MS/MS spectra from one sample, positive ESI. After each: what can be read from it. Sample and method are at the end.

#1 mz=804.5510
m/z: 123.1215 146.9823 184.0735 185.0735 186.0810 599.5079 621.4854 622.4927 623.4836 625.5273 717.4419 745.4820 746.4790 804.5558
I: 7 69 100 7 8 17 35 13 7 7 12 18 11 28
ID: Ion formula C44H80NNaO8P+; adduct and structure open. Likely class: Glycerophospholipids. Estimated probability 0.98. Retention time: 8.7 min.
Fragment ions: 804.5558 C44H80NNaO8P+ precursor; 746.4790 C40H70NNaO8P+; 745.4820 C41H71NaO8P+; 622.4927 C35H70NNaO4P+; 599.5079 C39H67O4+; 146.9823 C2H5NaO4P+

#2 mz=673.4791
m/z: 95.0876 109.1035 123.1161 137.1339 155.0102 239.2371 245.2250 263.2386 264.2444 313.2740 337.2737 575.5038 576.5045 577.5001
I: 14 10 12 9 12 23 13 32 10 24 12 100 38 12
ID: Ion C37H70O8P+, likely [M+H]+ of C37H69O8P; structure open. Likely class: Glycerophospholipids. Estimated probability 0.94. Retention time: 8.8 min.
Fragment ions: 575.5038 C37H67O4+; 337.2737 C21H37O3+; 313.2740 C19H37O3+; 263.2386 C18H31O+; 239.2371 C16H31O+; 155.0102 C3H8O5P+; 137.1339 C10H17+

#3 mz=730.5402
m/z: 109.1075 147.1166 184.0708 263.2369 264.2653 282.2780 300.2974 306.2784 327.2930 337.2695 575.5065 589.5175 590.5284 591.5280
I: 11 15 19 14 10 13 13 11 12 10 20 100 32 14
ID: Ion formula C40H77NO8P+; adduct and structure open. Likely class: Glycerophospholipids. Estimated probability 0.98. Retention time: 9.2 min.
Fragment ions: 590.5284 C34H73NO4P+; 589.5175 C38H69O4+; 575.5065 C37H67O4+; 327.2930 C23H37N+•; 306.2784 C20H36NO+; 263.2369 C18H31O+; 147.1166 C11H15+

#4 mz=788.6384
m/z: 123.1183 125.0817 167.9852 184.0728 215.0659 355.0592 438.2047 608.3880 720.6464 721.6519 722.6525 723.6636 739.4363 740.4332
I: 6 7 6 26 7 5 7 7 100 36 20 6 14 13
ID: Unassigned. Retention time: 10.4 min.

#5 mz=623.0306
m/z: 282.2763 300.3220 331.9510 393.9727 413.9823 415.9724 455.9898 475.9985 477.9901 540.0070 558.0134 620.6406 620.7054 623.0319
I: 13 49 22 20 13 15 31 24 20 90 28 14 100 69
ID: Unassigned. Retention time: 10.8 min.

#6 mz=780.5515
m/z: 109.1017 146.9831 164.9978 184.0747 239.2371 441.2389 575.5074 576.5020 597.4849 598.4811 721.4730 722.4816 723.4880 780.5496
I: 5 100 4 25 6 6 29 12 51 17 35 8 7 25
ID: Ion formula C42H80NNaO8P+; adduct and structure open. Estimated probability 0.98. Retention time: 11.0 min.
Fragment ions: 780.5496 C42H80NNaO8P+ precursor; 575.5074 C37H67O4+; 239.2371 C16H31O+; 146.9831 C2H5NaO4P+; 109.1017 C8H13+

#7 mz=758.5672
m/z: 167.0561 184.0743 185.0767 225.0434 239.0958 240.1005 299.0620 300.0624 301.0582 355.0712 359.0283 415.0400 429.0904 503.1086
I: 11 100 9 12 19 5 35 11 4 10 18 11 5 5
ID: Level 3: PC 34:2 | C42H80NO8P | [M+H]+. Retention time: 11.6 min.
Fragment ions: 239.0958 C15H13NO2+•; 184.0743 C5H15NO4P+

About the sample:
Acquired on: maXis
Sample: method: C18 reversed phase, ESI positive, maXis Q-TOF; run type: blank
Dataset: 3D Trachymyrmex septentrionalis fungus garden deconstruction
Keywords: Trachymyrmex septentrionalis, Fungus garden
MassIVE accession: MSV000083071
